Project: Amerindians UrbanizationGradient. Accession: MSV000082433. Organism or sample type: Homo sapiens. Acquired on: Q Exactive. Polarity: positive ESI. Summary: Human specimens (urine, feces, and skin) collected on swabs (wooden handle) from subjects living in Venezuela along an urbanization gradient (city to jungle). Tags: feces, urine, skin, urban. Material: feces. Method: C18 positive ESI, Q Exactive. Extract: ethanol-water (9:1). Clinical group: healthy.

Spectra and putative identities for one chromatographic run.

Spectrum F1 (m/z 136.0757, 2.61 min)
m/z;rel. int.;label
67.0546;4;C5H7+ loss of C3H3NO
91.0543;35;C7H7+ loss of CH3NO
93.0700;10;C7H9+ loss of HNCO
95.0492;8;C6H7O+ loss of C2H3N
107.0856;5;
108.0809;5;C7H10N+ loss of CO
109.1013;4;
122.0726;5;
126.0549;6;
136.0757;100;C8H10NO+ precursor
-> Ion formula C8H10NO+; adduct and structure open. Confidence 1.00.

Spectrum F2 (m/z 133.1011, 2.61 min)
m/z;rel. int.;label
79.0544;1;C6H7+ loss of C4H6
86.0966;5;
91.0543;6;C7H7+ loss of C3H6
93.0700;2;C7H9+ loss of C3H4
105.0700;20;C8H9+ loss of C2H4
106.0653;4;
115.0540;1;
118.0778;1;
131.0858;3;
133.1012;100;
-> Level 4: C10H13+.

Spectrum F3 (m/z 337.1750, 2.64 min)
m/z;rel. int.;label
70.0655;12;C4H8N+
83.0857;12;C6H11+
84.0809;20;C5H10N+
124.0758;12;C7H10NO+
126.0914;22;C7H12NO+
130.0863;11;C6H12NO2+
150.0915;38;C9H12NO+
164.0708;100;C9H10NO2+
170.0812;14;C8H12NO3+
182.0813;83;C9H12NO3+
-> Ion formula C17H25N2O5+; adduct and structure open. Confidence 0.99.

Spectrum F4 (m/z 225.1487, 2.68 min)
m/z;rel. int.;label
71.0495;17;C4H7O+
99.0441;22;C5H7O2+
107.0856;14;C8H11+
119.0856;11;C9H11+
137.0962;24;C9H13O+ loss of C4H8O2
149.0962;22;C10H13O+ loss of C3H8O2
165.1275;11;C11H17O+ loss of C2H4O2
189.1275;18;C13H17O+ loss of 2 H2O
207.1382;100;C13H19O2+ loss of H2O
225.1480;14;C13H21O3+ precursor
-> Ion C13H21O3+, likely [M+H]+ of C13H20O3; structure open. Confidence 0.89.

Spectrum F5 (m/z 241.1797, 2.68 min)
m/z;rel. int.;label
67.0546;39;C5H7+
81.0701;57;C6H9+
93.0700;61;C7H9+
95.0856;76;C7H11+
107.0856;46;C8H11+
109.1013;47;C8H13+
121.1012;100;
177.1639;71;C13H21+ loss of CH2O2 + H2O
187.1482;48;C14H19+ loss of 3 H2O
205.1589;40;C14H21O+ loss of 2 H2O
-> Ion formula C14H25O3+; adduct and structure open. Confidence 0.99.

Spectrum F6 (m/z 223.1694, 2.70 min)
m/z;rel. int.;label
67.0546;65;C5H7+
81.0701;80;C6H9+
93.0700;98;C7H9+
95.0856;100;C7H11+
107.0856;82;C8H11+
109.1013;77;C8H13+
120.0809;75;
121.1012;96;
163.1483;98;C12H19+ loss of C2H4O2
223.1704;63;C14H23O2+ precursor
-> The ion is best explained as C14H23O2+.

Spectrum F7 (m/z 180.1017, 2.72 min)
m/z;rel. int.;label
119.0493;3;C8H7O+ loss of C2H7NO
120.0809;12;C8H10N+ loss of C2H4O2
121.0887;8;
123.0441;5;C7H7O2+ loss of C3H7N
136.1121;3;C9H14N+ loss of CO2
138.0914;15;C8H12NO+ loss of C2H2O
147.0442;8;
161.0598;5;
162.0914;5;C10H12NO+ loss of H2O
180.1020;100;C10H14NO2+ precursor
-> Ion formula C10H14NO2+; adduct and structure open. Confidence 0.98.

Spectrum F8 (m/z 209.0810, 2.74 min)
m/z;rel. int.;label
55.0184;84;C3H3O+
119.0856;42;C9H11+ loss of C2H2O4
121.0648;44;C8H9O+ loss of C3H4O3
133.1012;46;
145.0285;37;C9H5O2+ loss of C2H8O2
149.0599;62;C9H9O2+ loss of C2H4O2
162.0550;44;
177.0547;100;C10H9O3+ loss of CH4O
191.0704;52;C11H11O3+ loss of H2O
209.0810;62;C11H13O4+ precursor
-> Ion formula C11H13O4+; adduct and structure open. Confidence 1.00.

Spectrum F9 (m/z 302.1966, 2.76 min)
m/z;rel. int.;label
81.0337;51;C5H5O+
99.0441;13;C5H7O2+
167.1067;25;C10H15O2+
180.1019;48;
191.1067;16;C12H15O2+
209.1173;100;C12H17O3+ loss of C3H11NO2
231.1380;17;C15H19O2+ loss of H9NO3
249.1485;56;C15H21O3+ loss of 2 H2O + NH3
257.1283;14;
267.1590;92;C15H23O4+ loss of H2O + NH3
-> Ion C15H28NO5+, likely [M+NH4]+ of C15H24O5; structure open. Confidence 0.95.

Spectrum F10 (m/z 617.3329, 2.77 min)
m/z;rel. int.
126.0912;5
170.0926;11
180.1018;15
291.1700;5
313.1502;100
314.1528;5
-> Unknown.

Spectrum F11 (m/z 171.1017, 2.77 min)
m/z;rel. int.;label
55.0548;94;C4H7+
67.0546;15;C5H7+
69.0338;9;C4H5O+
69.0702;15;C5H9+
79.0545;18;C6H7+ loss of C3H8O3
81.0701;18;C6H9+ loss of C3H6O3
83.0857;65;C6H11+ loss of C3H4O3
97.1012;100;C7H13+ loss of C2H2O3
107.0856;24;C8H11+ loss of CH2O2 + H2O
125.0961;28;C8H13O+ loss of CH2O2
-> Ion formula C9H15O3+; adduct and structure open. Class: Lactones. Confidence 1.00.

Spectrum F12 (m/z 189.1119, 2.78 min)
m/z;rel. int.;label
55.0548;26;C4H7+
67.0546;9;C5H7+
69.0339;8;C4H5O+
79.0545;7;C6H7+
81.0701;8;C6H9+
83.0857;35;C6H11+
97.1013;100;C7H13+ loss of C2H4O4
107.0856;22;C8H11+ loss of CH6O4
125.0962;89;C8H13O+ loss of CH2O2 + H2O
189.1122;27;C9H17O4+ precursor
-> Ion C9H17O4+, likely [M+H]+ of C9H16O4; structure open. Class: Fatty Acyls. Confidence 0.98.
Ranked candidates for C9H16O4 [M+H]+: Azelaic acid, O=C(O)CCCCCCCC(=O)O: 43% | 3-ethylheptanedioic acid, CCC(CCCC(=O)O)CC(=O)O: 3% | 3,4-dimethylheptanedioic acid, CC(CCC(=O)O)C(C)CC(=O)O: 3% | none of these: 51%

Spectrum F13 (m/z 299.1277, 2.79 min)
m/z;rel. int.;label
95.0492;11;
107.0492;100;C7H7O+
133.0648;33;C9H9O+
145.0648;12;C10H9O+
161.0598;8;C10H9O2+
179.0703;6;C10H11O3+
187.0755;20;C12H11O2+
205.0858;7;C12H13O3+ loss of C6H6O
263.1064;27;C18H15O2+ loss of 2 H2O
281.1169;46;C18H17O3+ loss of H2O
-> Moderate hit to Enterolactone, O=C1OCC(Cc2cccc(O)c2)C1Cc1cccc(O)c1; C18H18O4 as [M+H]+. The formula is firmer than the structure. Belongs to Furanoid lignans.

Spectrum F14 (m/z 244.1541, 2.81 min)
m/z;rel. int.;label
55.0548;11;C4H7+
83.0857;21;C6H11+
124.1122;7;C8H14N+
126.0914;56;C7H12NO+
138.1278;9;C9H16N+
152.1071;7;C9H14NO+ loss of C3H8O3
166.1227;16;C10H16NO+ loss of C2H6O3
194.1177;100;C11H16NO2+ loss of CH6O2
212.1283;16;C11H18NO3+ loss of CH4O
226.1441;6;C12H20NO3+ loss of H2O
-> Ion formula C12H22NO4+; adduct and structure open. Confidence 0.99.

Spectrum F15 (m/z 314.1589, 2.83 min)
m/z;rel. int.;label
55.0548;12;C4H7+
83.0857;31;C6H11+
126.0914;100;C7H12NO+
196.1333;6;C11H18NO2+
236.1283;17;C13H18NO3+ loss of C2H6O3
250.1438;7;C14H20NO3+ loss of CH2O2 + H2O
278.1384;12;C15H20NO4+ loss of 2 H2O
296.1488;12;C15H22NO5+ loss of H2O
314.1592;13;C15H24NO6+ precursor
-> Ion formula C15H24NO6+; adduct and structure open. Class: Carboxylic acids and derivatives. Confidence 0.97.

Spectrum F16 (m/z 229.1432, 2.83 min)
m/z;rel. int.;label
81.0701;24;C6H9+
105.0700;18;C8H9+
119.0856;17;C9H11+
121.1012;14;
123.1168;22;C9H15+
147.1169;100;C11H15+ loss of CH6O4
157.1013;18;C12H13+ loss of H8O4
165.1275;47;C11H17O+ loss of CH2O2 + H2O
175.1118;25;C12H15O+ loss of 3 H2O
229.1436;85;C12H21O4+ precursor
-> FA 12:2;O2, C12H20O4, [M+H]+ (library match). Class: fatty acid.

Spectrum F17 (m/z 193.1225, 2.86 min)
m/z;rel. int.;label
91.0543;31;C7H7+
93.0700;25;C7H9+
105.0699;44;C8H9+ loss of C4H8O2
119.0856;38;C9H11+ loss of C3H6O2
133.0649;23;C9H9O+ loss of C3H8O
133.1012;67;
147.1169;100;C11H15+ loss of CH2O2
157.1014;44;C12H13+ loss of 2 H2O
175.1119;72;C12H15O+ loss of H2O
193.1217;68;C12H17O2+ precursor
-> Ion formula C12H17O2+; adduct and structure open. Confidence 1.00.

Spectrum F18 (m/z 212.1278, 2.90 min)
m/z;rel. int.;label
55.0548;28;C4H7+
83.0857;66;C6H11+
97.1012;8;C7H13+
124.1121;10;C8H14N+ loss of C3H4O3
126.0914;100;C7H12NO+ loss of C4H6O2
138.1277;12;C9H16N+ loss of C2H2O3
152.1070;8;C9H14NO+ loss of C2H4O2
166.1228;22;C10H16NO+ loss of CH2O2
194.1176;45;C11H16NO2+ loss of H2O
212.1282;51;C11H18NO3+ precursor
-> Ion formula C11H18NO3+; adduct and structure open. Confidence 1.00.

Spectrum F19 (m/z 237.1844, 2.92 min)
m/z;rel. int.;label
81.0701;33;C6H9+
95.0856;100;C7H11+
97.1012;13;C7H13+
107.0856;12;C8H11+
109.1012;51;C8H13+
121.1012;30;
123.1168;23;C9H15+
137.1325;10;C10H17+
177.1638;14;C13H21+ loss of C2H4O2
237.1848;33;C15H25O2+ precursor
-> Ion C15H25O2+, likely [M+H]+ of C15H24O2; structure open. Confidence 0.87.

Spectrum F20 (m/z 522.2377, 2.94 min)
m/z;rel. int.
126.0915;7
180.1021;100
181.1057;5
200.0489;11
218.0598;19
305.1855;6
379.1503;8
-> Not annotated.

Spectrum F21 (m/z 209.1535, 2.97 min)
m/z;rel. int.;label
71.0495;52;C4H7O+
81.0701;96;C6H9+
93.0699;74;C7H9+
95.0855;68;C7H11+
99.0441;100;C5H7O2+
99.0805;75;C6H11O+
109.1012;81;C8H13+
133.1012;75;
153.0911;63;C9H13O2+ loss of C4H8
173.1326;53;C13H17+ loss of 2 H2O
-> Ion formula C13H21O2+; adduct and structure open. Confidence 1.00.

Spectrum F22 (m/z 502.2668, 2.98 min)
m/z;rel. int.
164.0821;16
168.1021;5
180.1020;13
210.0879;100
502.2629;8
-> No confident match or formula.

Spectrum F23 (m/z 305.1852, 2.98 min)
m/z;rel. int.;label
95.0856;6;C7H11+
108.0808;6;C7H10N+
124.0757;7;C7H10NO+
138.0914;14;C8H12NO+
166.0864;25;C9H12NO2+
168.1020;5;C9H14NO2+
180.1019;100;C10H14NO2+
245.1648;15;C15H21N2O+ loss of C2H4O2
305.1854;11;C17H25N2O3+ precursor
-> Ion formula C17H25N2O3+; adduct and structure open. Confidence 0.98.

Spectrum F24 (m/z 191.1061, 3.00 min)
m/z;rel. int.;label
107.0856;26;C8H11+ loss of C4H4O2
119.0856;24;C9H11+ loss of C3H4O2
121.1012;27;
131.0855;37;C10H11+ loss of C2H4O2
133.1012;30;
135.1168;23;C10H15+ loss of C2O2
145.1012;65;C11H13+ loss of CH2O2
163.1119;100;C11H15O+ loss of CO
173.0962;46;C12H13O+ loss of H2O
191.1066;100;C12H15O2+ precursor
-> Ion formula C12H15O2+; adduct and structure open. Confidence 1.00.

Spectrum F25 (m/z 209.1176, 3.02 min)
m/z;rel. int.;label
81.0700;44;C6H9+
83.0493;56;C5H7O+
93.0699;40;C7H9+
109.0648;48;C7H9O+
111.0440;100;C6H7O2+ loss of C6H10O
111.0804;43;C7H11O+ loss of C5H6O2
135.1167;31;C10H15+ loss of C2H2O3
145.1012;70;C11H13+ loss of CH2O2 + H2O
163.1118;84;C11H15O+ loss of CH2O2
191.1066;89;C12H15O2+ loss of H2O
-> Ion formula C12H17O3+; adduct and structure open. Confidence 1.00.

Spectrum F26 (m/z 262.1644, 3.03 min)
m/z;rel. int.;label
86.0966;33;
111.0441;29;C6H7O2+
120.0808;98;
163.1118;37;C11H15O+ loss of CH9NO4
181.1223;46;C11H17O2+ loss of CH7NO3
188.1435;13;
191.1067;66;C12H15O2+ loss of H9NO3
209.1172;19;C12H17O3+ loss of 2 H2O + NH3
216.1385;13;
227.1280;100;C12H19O4+ loss of H2O + NH3
-> Ion formula C12H24NO5+; adduct and structure open. Confidence 1.00.

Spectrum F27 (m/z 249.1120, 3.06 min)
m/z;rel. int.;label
55.0548;27;C4H7+
81.0701;5;C6H9+
123.0916;7;
153.0547;59;C8H9O3+ loss of C6H8O
161.0962;8;C11H13O+ loss of C3H4O3
165.0548;26;C9H9O3+ loss of C5H8O
189.0910;34;C12H13O2+ loss of C2H4O2
203.1062;6;C13H15O2+ loss of CH2O2
207.1017;100;C12H15O3+ loss of C2H2O
208.1051;5;
-> Ion formula C14H17O4+; adduct and structure open. Confidence 1.00.

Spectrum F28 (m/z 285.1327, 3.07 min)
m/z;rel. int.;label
165.0547;51;C9H9O3+
167.0703;77;C9H11O3+
203.1066;21;C13H15O2+ loss of CH6O4
205.1224;19;C13H17O2+ loss of CH4O4
207.1017;100;C12H15O3+ loss of C2H6O3
211.0601;25;C10H11O5+ loss of C4H10O
221.1172;23;C13H17O3+ loss of CH2O2 + H2O
223.1329;31;C13H19O3+ loss of CH2O3
249.1120;38;C14H17O4+ loss of 2 H2O
267.1225;30;C14H19O5+ loss of H2O
-> Ion C14H21O6+, likely [M+H]+ of C14H20O6; structure open. Confidence 0.96.
Ranked candidates for C14H20O6 [M+H]+: Cc1c(CCCC(C)O)oc(CCC(=O)O)c1C(=O)O: 21% | none of these: 79%

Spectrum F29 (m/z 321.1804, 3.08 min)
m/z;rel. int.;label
83.0856;24;C6H11+
108.0807;59;C7H10N+
126.0913;49;C7H12NO+
136.0757;18;C8H10NO+
150.0914;78;C9H12NO+
168.1019;100;C9H14NO2+
178.0862;51;C10H12NO2+
196.0968;25;C10H14NO3+
275.1750;32;C16H23N2O2+ loss of CH2O2
303.1696;25;C17H23N2O3+ loss of H2O
-> Ion formula C17H25N2O4+; adduct and structure open. Confidence 1.00.

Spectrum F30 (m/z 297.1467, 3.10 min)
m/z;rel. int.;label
107.0492;23;C7H7O+
131.0492;28;C9H7O+
132.0572;14;C9H8O+•
133.0648;37;C9H9O+
199.0752;16;C13H11O2+ loss of C6H10O
211.0755;100;C14H11O2+ loss of C5H10O
225.0912;39;C15H13O2+ loss of C4H8O
237.0912;27;C16H13O2+ loss of C3H8O
241.0860;18;C15H13O3+ loss of C4H8
279.1371;62;C19H19O2+ loss of H2O
-> Ion C19H21O3+, likely [M+H]+ of C19H20O3; structure open. Confidence 0.96.
Ranked candidates for C19H20O3 [M+H]+: Acerogenin L, O=C1CCCCc2ccc(cc2)Oc2cc(ccc2O)CC1: 6% | Oc1ccc2cc1Oc1ccc(cc1)CCC(O)CCC=C2 (in silico): 4% | none of these: 90%
